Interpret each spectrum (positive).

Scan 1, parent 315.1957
315.1958	100	precursor
269.1900	50	C19H25O+ (CH2O2 lost)
271.2056	47	C19H27O+ (CO2 lost)
297.1852	44	C20H25O2+ (H2O lost)
253.1949	30	C19H25+ (CH2O3 lost)
251.1796	24	C19H23+ (CH2O2 + H2O lost)
269.1540	23	C18H21O2+ (C2H6O lost)
223.1485	22	C17H19+ (C3H8O3 lost)
285.1850	22	C19H25O2+ (CH2O lost)
241.1587	19	C17H21O+ (C3H6O2 lost)
241.1953	16	C18H25+ (C2H2O3 lost)
270.1933	13
298.1885	11
211.1483	11	C16H19+
95.0864	10	C7H11+
213.1641	9	C16H21+
105.0705	9	C8H9+
81.0708	9	C6H9+
Annotation?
Ion formula C20H27O3+; adduct and structure open. Observed at 592 s.

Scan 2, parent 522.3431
337.2527	100
426.3003	78	C27H40NO3+ (C2H8O4 lost)
90.0559	66	C3H8NO2+
319.2424	46
135.0809	30
427.3038	29
227.1433	28	C16H19O+
338.2562	26
172.0972	22	C8H14NO3+
209.1331	22	C16H17+
213.1642	15	C16H21+
339.2656	15
173.0962	14
320.2463	14
73.0658	13
227.1784	12
148.0609	11
117.0552	11
Identity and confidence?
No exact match. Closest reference: Ala-CA, CC(NC(=O)CCC(C)C1CCC2C3C(O)CC4CC(O)CCC4(C)C3CC(O)C12C)C(=O)O ([M+H]+ 480.3320), shifted by +42.0106 (+C2H2O). Likely C29H47NO7, observed as [M+H]+. The formula is firmer than the structure. Observed at 592 s.

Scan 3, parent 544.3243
544.3251	100	precursor
484.3034	80	C27H43NNaO5+ (C2H4O2 lost)
485.3063	26
115.0758	15	C6H11O2+
429.3001	10
337.2526	7
173.0966	6	C12H13O+
229.0804	5
135.0811	5	C9H11O+
117.0551	5	C5H9O3+
430.3033	5
130.1595	5	C8H20N+
180.0655	4	C9H10NO3+
86.0608	4	C4H8NO+
103.0761	3	C5H11O2+
319.2428	3
101.0603	3	C5H9O2+
227.0832	3
Identity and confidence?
Likely formula C29H47NO7 ([M+Na]+, ion C29H47NNaO7+). Observed at 593 s.

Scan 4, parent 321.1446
244.0968	100	C14H14NO3+ (C2H7NO2 lost)
198.0917	20	C13H12NO+
202.0865	19	C12H12NO2+
245.1001	18
144.0811	11	C10H10N+
181.0861	11	C10H13O3+
139.0757	11	C8H11O2+
105.0705	10	C8H9+
190.0865	8	C11H12NO2+
101.0604	5	C5H9O2+
226.0863	5	C14H12NO2+ (C2H9NO3 lost)
216.1021	4	C13H14NO2+
55.0190	4
199.0948	3
203.0899	3
285.1697	2
115.0394	2
188.0710	2
Which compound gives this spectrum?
Likely formula C16H17NO5 ([M+NH4]+, ion C16H21N2O5+). Observed at 597 s.

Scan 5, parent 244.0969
198.0917	100	C13H12NO+ (CH2O2 lost)
244.0967	48	precursor
111.0445	43	C6H7O2+
129.0551	35	C6H9O3+
202.0866	32	C12H12NO2+ (C2H2O lost)
113.0602	32	C6H9O2+
144.0811	28	C10H10N+
227.1277	28
120.0812	25	C8H10N+
55.0190	23	C3H3O+
70.0661	22	C4H8N+
199.0952	18
71.0865	17
159.0653	13
183.0682	12	C12H9NO+•
171.0654	10
231.0235	10
185.1326	10
What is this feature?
Ion formula C14H14NO3+; adduct and structure open. Observed at 597 s.

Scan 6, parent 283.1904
97.0656	100	C6H9O+
187.1484	40	C14H19+ (C2H8O4 lost)
147.1170	35	C11H15+
121.1016	32	C9H13+
145.1014	32	C11H13+
165.1275	25	C11H17O+
87.0449	24	C4H7O2+
119.0859	17	C9H11+
205.1591	17	C14H21O+ (C2H6O3 lost)
81.0708	13	C6H9+
159.1170	12
131.0859	11	C10H11+
115.0394	10	C5H7O3+
71.0502	10	C4H7O+
107.0862	10	C8H11+
105.0705	9	C8H9+
71.0865	9	C5H11+
95.0863	8	C7H11+
Which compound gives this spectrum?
Likely formula C16H26O4 ([M+H]+, ion C16H27O4+). Observed at 598 s.

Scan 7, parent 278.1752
105.0706	100	C8H9+
128.1075	25	C7H14NO+
86.0972	17	C5H12N+
106.0739	9
219.1747	5	C15H23O+ (CHNO2 lost)
235.1693	5	C15H23O2+ (HNCO lost)
149.0235	3
95.0863	3
81.0708	3
156.1022	2
93.0708	2
109.1017	2
129.1108	2
121.1017	2
261.1844	2
Annotation?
Likely formula C16H23NO3 ([M+H]+, ion C16H24NO3+). Observed at 599 s.

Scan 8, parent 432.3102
414.3018	100	C26H40NO3+ (H2O lost)
413.3050	64
339.2684	59	C24H35O+ (C2H7NO3 lost)
391.0421	46
321.2581	39	C24H33+
76.0403	35	C2H6NO2+
415.3048	24
215.1797	24	C16H23+
241.1224	20
187.1120	20	C13H15O+
159.1171	19	C12H15+
213.1280	19	C15H17O+
158.0814	19	C7H12NO3+
89.0605	17
340.2716	16
135.1175	16	C10H15+
161.1324	16	C12H17+
265.1227	15
Annotation?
Ion formula C26H42NO4+; adduct and structure open. Observed at 600 s.

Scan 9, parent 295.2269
277.2165	100	C18H29O2+ (H2O lost)
105.0705	97	C8H9+
95.0863	74	C7H11+
111.0810	72	C7H11O+
81.0708	70	C6H9+
121.1017	63	C9H13+
67.0553	47	C5H7+
107.0861	47	C8H11+
109.1018	45	C8H13+
135.1172	43	C10H15+
133.1017	42	C10H13+
93.0705	42	C7H9+
137.0966	40	C9H13O+
83.0863	40	C6H11+
99.0814	37	C6H11O+
71.0865	36	C5H11+
123.1175	36	C9H15+
295.2269	35	precursor
Annotation?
Likely formula C18H30O3 ([M+H]+, ion C18H31O3+). Observed at 600 s.

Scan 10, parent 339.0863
339.0869	100	precursor
105.0705	26	C8H9+
311.0555	26	C17H11O6+ (C2H4 lost)
324.0632	13	C18H12O6+•
121.0653	7	C8H9O+
312.0590	6
101.0604	5
277.2166	4
311.0912	3	C18H15O5+ (CO lost)
321.2571	3
95.0862	3
325.0669	2
115.0756	2
171.1382	2
81.0707	2
305.1386	2
267.1235	2
87.0811	2
Best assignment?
Ion formula probably C19H15O6+. Another ion of the same compound would help confirm this. Observed at 601 s.

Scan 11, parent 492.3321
414.3000	100	C26H40NO3+ (C2H6O3 lost)
339.2684	80	C24H35O+
117.0551	56	C5H9O3+
321.2579	48
76.0403	44	C2H6NO2+
353.2472	43
135.0809	40	C9H11O+
173.0963	30	C12H13O+
415.3041	29
105.0705	28	C8H9+
209.1171	27	C12H17O3+
215.1796	27	C16H23+
335.2372	23
340.2714	21
158.0811	18	C7H12NO3+
443.0275	17
229.1591	16	C16H21O+
121.0653	15	C8H9O+
Annotation?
Likely formula C28H45NO6 ([M+H]+, ion C28H46NO6+). Likely class: Steroids and steroid derivatives. Observed at 602 s.

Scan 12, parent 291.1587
105.0705	100	C8H9+
291.1594	17	precursor
71.0866	12	C5H11+
115.0758	10	C6H11O2+
87.0813	9	C5H11O+
143.0706	8	C7H11O3+
106.0739	8
105.0914	6	C5H13O2+
73.0658	6	C4H9O+
101.0603	5	C5H9O2+
115.0395	4
129.0554	3
127.0759	3
163.1120	3
87.0448	3
177.1275	3
131.0861	2
143.1065	2
Identity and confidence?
Ion formula C17H23O4+; adduct and structure open. Observed at 604 s.

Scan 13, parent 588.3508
588.3508	100	precursor
121.0653	32	C8H9O+
165.0548	14	C9H9O3+
135.0809	6	C9H11O+
173.0964	5	C12H13O+
122.0685	4
472.3037	4	C26H43NNaO5+
337.2530	3	C24H33O+
379.0812	3
115.0758	3	C6H11O2+
319.2433	3	C24H31+
209.1177	2	C12H17O3+
421.0922	2
191.1074	2	C12H15O2+
412.2857	2	C26H38NO3+
191.0342	2	C10H7O4+
117.0552	2	C5H9O3+
101.0604	2	C5H9O2+
What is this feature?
Ion formula C31H51NNaO8+; adduct and structure open. Another ion of the same compound would help confirm this. Observed at 604 s.

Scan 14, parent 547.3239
547.3243	100	precursor
487.3031	56	C27H44NaO6+ (C2H4O2 lost)
488.3061	19
117.0550	8	C5H9O3+
173.0961	3	C12H13O+
512.3368	3
530.3489	3
489.3100	2
339.2685	2
115.0758	2
135.0810	2
209.1177	2
229.1350	2
170.0965	2
174.0763	2
321.2584	1
89.0606	1
101.0605	1
Annotation?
Likely formula C29H48O8 ([M+Na]+, ion C29H48NaO8+). Observed at 606 s.

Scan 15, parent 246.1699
133.1016	100	C10H13+
169.1225	96	C10H17O2+ (C2H7NO2 lost)
151.1119	81	C10H15O+ (C2H9NO3 lost)
109.1017	64	C8H13+
120.0812	23
107.0862	23	C8H11+
70.0662	19
229.1432	19	C12H21O4+ (NH3 lost)
141.1278	18	C9H17O+
97.1019	15	C7H13+
115.0758	13	C6H11O2+
123.1174	12	C9H15+
134.1050	11
170.1257	11
91.0551	11	C7H7+
152.1154	10
81.0708	10	C6H9+
93.0705	10	C7H9+
What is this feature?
Ion formula C12H24NO4+; adduct and structure open. Observed at 608 s.

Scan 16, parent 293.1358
105.0706	100	C8H9+
293.1362	64	precursor
151.1119	25	C10H15O+
233.1152	19	C12H18NaO3+ (C2H4O2 lost)
106.0738	12
115.0758	11	C6H11O2+
71.0865	10	C5H11+
277.2169	10
135.0807	9	C9H11O+
95.0866	8	C7H11+
99.0812	7	C6H11O+
81.0708	7	C6H9+
143.0703	6	C7H11O3+
121.1013	6	C9H13+
95.0498	6	C6H7O+
109.1016	6	C8H13+
73.0657	6	C4H9O+
93.0705	6	C7H9+
Identity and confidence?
Likely formula C14H22O5 ([M+Na]+, ion C14H22NaO5+). Observed at 609 s.

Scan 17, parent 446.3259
90.0558	100	C3H8NO2+
428.3163	87	C27H42NO3+ (H2O lost)
339.2684	68	C24H35O+
105.0706	48	C8H9+
100.1128	43	C6H14N+
321.2579	42	C24H33+
353.2477	34	C24H33O2+ (C3H11NO2 lost)
337.2528	30	C24H33O+
429.3179	27
283.1335	25
101.0601	25	C5H9O2+
215.1796	24	C16H23+
412.2854	24	C26H38NO3+ (CH6O lost)
255.1379	22
335.2375	21	C24H31O+
211.1481	20	C16H19+
409.3091	20
340.2719	20
Identity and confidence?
Ion formula C27H44NO4+; adduct and structure open. Observed at 611 s.

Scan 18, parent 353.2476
353.2476	100	precursor
335.2370	57	C24H31O+ (H2O lost)
197.0813	33
105.0705	31	C8H9+
245.1537	18	C16H21O2+
213.1638	17	C16H21+
159.1170	17	C12H15+
227.1434	16	C16H19O+
317.2269	16	C24H29+ (2 H2O lost)
336.2402	15
107.0862	13	C8H11+
259.1697	13	C17H23O2+ (C7H10 lost)
211.1488	13	C16H19+
147.1171	12	C11H15+
121.0652	12	C8H9O+
155.0706	12
101.0605	11	C5H9O2+
81.0708	11	C6H9+
Best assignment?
Ion formula C24H33O2+; adduct and structure open. May be an in-source fragment. Observed at 611 s.

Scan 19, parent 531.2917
413.2662	100	C24H38NaO4+
531.2930	64	precursor
414.2674	28
186.2221	12
470.2875	7
141.0162	7	C4H6NaO4+
389.3054	6
431.2785	4
213.1282	4	C15H17O+
463.2384	4
239.1069	3
76.0403	3
471.2879	3
336.1589	3
339.2680	3
415.2724	3
117.0552	3
115.0760	3
Which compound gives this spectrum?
Likely formula C28H44O8 ([M+Na]+, ion C28H44NaO8+). Observed at 612 s.

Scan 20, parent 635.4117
310.1763	100	C15H24N3O4+
282.1813	90	C14H24N3O3+
423.2600	49	C21H35N4O5+
86.0972	34	C5H12N+
395.2651	30	C20H35N4O4+
181.1337	28	C10H17N2O+
378.2385	27
209.1295	26	C11H17N2O2+
213.1598	24	C11H21N2O2+
322.2126	23	C17H28N3O3+
185.1652	22	C10H21N2O+
311.1793	18
253.2274	18	C15H29N2O+
477.3065	15
215.1392	13	C10H19N2O3+
424.2632	13
283.1827	13
281.2228	10	C16H29N2O2+
Annotation?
Likely formula C32H54N6O7 ([M+H]+, ion C32H55N6O7+). Observed at 613 s.

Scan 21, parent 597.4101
466.3317	100	C30H44NO3+
484.3421	80	C30H46NO4+
337.2526	75
467.3349	36
485.3456	29
319.2422	28	C24H31+
412.2845	26	C23H40O6+•
526.3528	24	C32H48NO5+ (H9NO3 lost)
338.2561	22
562.3743	19	C32H52NO7+ (H2O + NH3 lost)
130.0867	18	C6H12NO2+
544.3632	16	C32H50NO6+ (2 H2O + NH3 lost)
115.0758	14	C6H11O2+
394.2739	12	C23H38O5+•
227.1436	9	C16H19O+
76.0403	9	C2H6NO2+
527.3563	9
320.2462	9
Best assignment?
Likely formula C32H53NO8 ([M+NH4]+, ion C32H57N2O8+). Observed at 614 s.

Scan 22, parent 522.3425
412.2846	100	C26H38NO3+
337.2527	100
319.2422	55
227.1431	33	C16H19O+
413.2876	31
76.0403	28	C2H6NO2+
338.2560	28
209.1330	27	C16H17+
73.0658	23	C4H9O+
173.0962	23	C12H13O+
158.0814	22	C7H12NO3+
131.0707	17	C6H11O3+
213.1640	17	C16H21+
209.1167	16
320.2458	14
161.0961	14	C11H13O+
199.1486	13	C15H19+
227.1785	12
Best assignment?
Likely formula C29H47NO7 ([M+H]+, ion C29H48NO7+). Observed at 614 s.

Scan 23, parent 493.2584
135.0809	100	C9H11O+
209.1175	27	C12H17O3+
173.0963	14	C12H13O+
136.0842	10
325.1800	9	C21H25O3+
117.0550	4	C5H9O3+
353.2476	4
107.0496	4
210.1208	3
191.1071	3
174.1000	2
161.0960	2
147.0804	2
What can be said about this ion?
Likely formula C30H36O6 ([M+H]+, ion C30H37O6+). Observed at 614 s.
Ranked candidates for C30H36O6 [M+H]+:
- C=C(C)c1ccc(OCC(O)COc2ccc(C(C)(C)c3ccc(OCC(O)CO)cc3)cc2)cc1 (in silico), p=0.18
- something else, p=0.82

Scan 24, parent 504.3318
337.2530	100	C24H33O+
209.1180	90	C12H17O3+
412.2847	83	C26H38NO3+ (C3H8O3 lost)
135.0809	67	C9H11O+
131.0708	66	C6H11O3+
319.2423	58
76.0404	41	C2H6NO2+
117.0551	38	C5H9O3+
227.1437	37	C16H19O+
158.0813	32	C7H12NO3+
173.0966	29	C12H13O+
338.2564	27
319.0869	25
413.2890	24
213.1640	24	C16H21+
209.1339	23	C16H17+
227.0839	21
339.2679	19	C24H35O+
Annotation?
Ion formula C29H46NO6+; adduct and structure open. Observed at 616 s.

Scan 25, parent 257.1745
115.0394	100	C5H7O3+
257.1745	62	precursor
71.0865	43	C5H11+
87.0449	27	C4H7O2+
127.0758	7	C7H11O2+
116.0427	6
133.0500	6	C5H9O4+
231.1015	3
187.0967	3
72.0898	3
185.1177	2
Identity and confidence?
Ion formula C14H25O4+; adduct and structure open. Observed at 617 s.

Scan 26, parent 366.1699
135.0810	100	C9H11O+
366.1698	98	precursor
213.1278	68	C15H17O+
105.0706	58	C8H9+
311.0549	49
115.0756	39	C6H11O2+
306.1495	35	C20H20NO2+ (C2H4O2 lost)
348.1602	34	C22H22NO3+ (H2O lost)
338.1743	33	C21H24NO3+ (CO lost)
241.1223	31	C16H17O2+
320.1647	31	C21H22NO2+ (CH2O2 lost)
323.1635	26	C21H23O3+ (HNCO lost)
133.1016	26	C10H13+
101.0605	24	C5H9O2+
124.0401	24	C6H6NO2+
339.0491	22
185.1324	21	C14H17+
283.1340	20	C18H19O3+ (C4H5NO lost)
Identity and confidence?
Ion formula C22H24NO4+; adduct and structure open. Observed at 618 s.

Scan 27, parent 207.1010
151.0391	100	C8H7O3+ (C4H8 lost)
207.1017	99	precursor
189.0913	71	C12H13O2+ (H2O lost)
205.1954	37
149.1327	24
83.0500	22	C5H7O+
121.1016	17	C9H13+ (C3H2O3 lost)
161.0961	16	C11H13O+ (CH2O2 lost)
135.1172	16	C10H15+ (C2O3 lost)
109.1017	16	C8H13+ (C4H2O3 lost)
135.0808	13	C9H11O+ (C3H4O2 lost)
95.0863	13	C7H11+
179.1069	13	C11H15O2+ (CO lost)
123.1173	11	C9H15+ (C3O3 lost)
107.0861	10	C8H11+
190.0947	10
152.0424	10
84.9604	10
Best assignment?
Likely formula C12H14O3 ([M+H]+, ion C12H15O3+). Observed at 618 s.

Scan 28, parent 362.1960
165.0912	100	C10H13O2+
181.0862	13	C10H13O3+
166.0945	12
139.0757	10	C8H11O2+
60.0455	9
105.0705	7	C8H9+
83.0500	4
345.1701	3
301.1454	3
102.0558	3
282.2792	3
109.0289	3
264.2689	2
135.0806	2
115.0759	2
What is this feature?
Ion formula C20H28NO5+; adduct and structure open. May be an in-source fragment. Observed at 619 s.

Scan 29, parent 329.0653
311.0551	100	C17H11O6+ (H2O lost)
287.0552	34	C15H11O6+ (C2H2O lost)
312.0586	20
299.1641	18
329.0659	10	precursor
257.1535	10
300.1679	9
288.0595	8
109.0290	6	C6H5O2+
258.1578	4
239.1427	3
99.0811	3
161.0963	2
105.0705	2
313.0617	2
What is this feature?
Likely formula C17H12O7 ([M+H]+, ion C17H13O7+). Observed at 620 s.

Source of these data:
Organism or sample type: Fusarium fujikuroi
Instrument: Q Exactive
Study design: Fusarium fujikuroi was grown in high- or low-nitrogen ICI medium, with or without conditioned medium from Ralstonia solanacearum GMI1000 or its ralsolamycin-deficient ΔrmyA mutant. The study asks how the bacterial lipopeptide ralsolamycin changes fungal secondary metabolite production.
Sample: material: culture extract; medium: low-nitrogen ICI medium (6 mM NH4NO3); treatment: conditioned medium of R. solanacearum GMI1000 (ralsolamycin producer)
Project: Fusarium
Accession: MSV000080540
